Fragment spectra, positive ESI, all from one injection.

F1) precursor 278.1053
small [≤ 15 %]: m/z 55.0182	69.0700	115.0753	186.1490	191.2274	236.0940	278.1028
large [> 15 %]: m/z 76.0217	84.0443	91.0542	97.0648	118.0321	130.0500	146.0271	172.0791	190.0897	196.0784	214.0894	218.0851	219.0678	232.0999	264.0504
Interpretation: C11H20NO5S+; most likely C11H19NO5S as [M+H]+. No structure assigned. Class: Carboxylic acids and derivatives. (p = 0.98). Observed at 624 s.
Peaks:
55.0182 C3H3O+
69.0700 C5H9+
76.0217 C2H6NS+
84.0443 C4H6NO+ loss of C7H14O4S
91.0542 C7H7+ loss of C4H13NO5S
97.0648 C6H9O+ loss of C5H11NO4S
115.0753 C6H11O2+ loss of C5H9NO3S
118.0321 C4H8NOS+ loss of C7H12O4
130.0500 C5H8NO3+ loss of C6H12O2S
146.0271 C5H8NO2S+ loss of C6H12O3
172.0791 C8H14NOS+ loss of C3H6O4
186.1490 C10H20NO2+ loss of CO3S
190.0897 C8H16NO2S+ loss of C3H4O3
196.0784 C10H14NOS+ loss of CH6O4
214.0894 C10H16NO2S+ loss of CH2O2 + H2O
218.0851 C9H16NO3S+ loss of C2H4O2
219.0678 C9H15O4S+ loss of C2H5NO
232.0999 C10H18NO3S+ loss of CH2O2
278.1028 C11H20NO5S+ precursor
Candidates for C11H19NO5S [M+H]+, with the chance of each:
6-(2-acetamido-2-carboxyethyl)sulfanylhexanoic acid, CC(=O)NC(CSCCCCCC(=O)O)C(=O)O: 0.12
CCCC(CC(=O)O)SCC(NC(C)=O)C(=O)O (in silico): 0.12
not listed: 0.76

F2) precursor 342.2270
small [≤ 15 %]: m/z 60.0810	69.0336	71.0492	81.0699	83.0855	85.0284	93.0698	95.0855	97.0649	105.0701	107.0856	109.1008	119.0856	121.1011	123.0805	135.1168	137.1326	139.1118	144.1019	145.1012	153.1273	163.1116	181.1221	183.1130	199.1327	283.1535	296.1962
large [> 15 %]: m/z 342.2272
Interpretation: acylcarnitine; CAR 11:2;O; C18H31NO5; [M+H]+. Observed at 625 s.
Peaks:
60.0810 C3H10N+
69.0336 C4H5O+
71.0492 C4H7O+
81.0699 C6H9+
83.0855 C6H11+
85.0284 C4H5O2+
93.0698 C7H9+
95.0855 C7H11+
97.0649 C6H9O+
105.0701 C8H9+
107.0856 C8H11+
109.1008 C8H13+
119.0856 C9H11+
121.1011 C9H13+
123.0805 C8H11O+
135.1168 C10H15+
137.1326 C10H17+
139.1118 C9H15O+
144.1019 C7H14NO2+ loss of C11H18O3
145.1012 C11H13+ loss of C7H19NO5
153.1273 C10H17O+ loss of C8H15NO4
163.1116 C11H15O+ loss of C7H17NO4
181.1221 C11H17O2+ loss of C7H15NO3
199.1327 C11H19O3+ loss of C7H13NO2
283.1535 C15H23O5+ loss of C3H9N
342.2272 C18H32NO5+ precursor

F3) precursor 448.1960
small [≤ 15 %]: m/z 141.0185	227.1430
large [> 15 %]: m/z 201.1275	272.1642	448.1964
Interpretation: Ion formula probably C23H30NO8+. (p = 0.87). Observed at 625 s.
Peaks:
141.0185 C6H5O4+
201.1275 C14H17O+
227.1430 C16H19O+
272.1642 C17H22NO2+ loss of C6H8O6
448.1964 C23H30NO8+ precursor

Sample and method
Organism or sample type: Homo sapiens
Preparation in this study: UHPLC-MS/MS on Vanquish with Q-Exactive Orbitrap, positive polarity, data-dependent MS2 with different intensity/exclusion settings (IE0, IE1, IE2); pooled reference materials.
Material: urine
Treatment: nonsmokers
Method: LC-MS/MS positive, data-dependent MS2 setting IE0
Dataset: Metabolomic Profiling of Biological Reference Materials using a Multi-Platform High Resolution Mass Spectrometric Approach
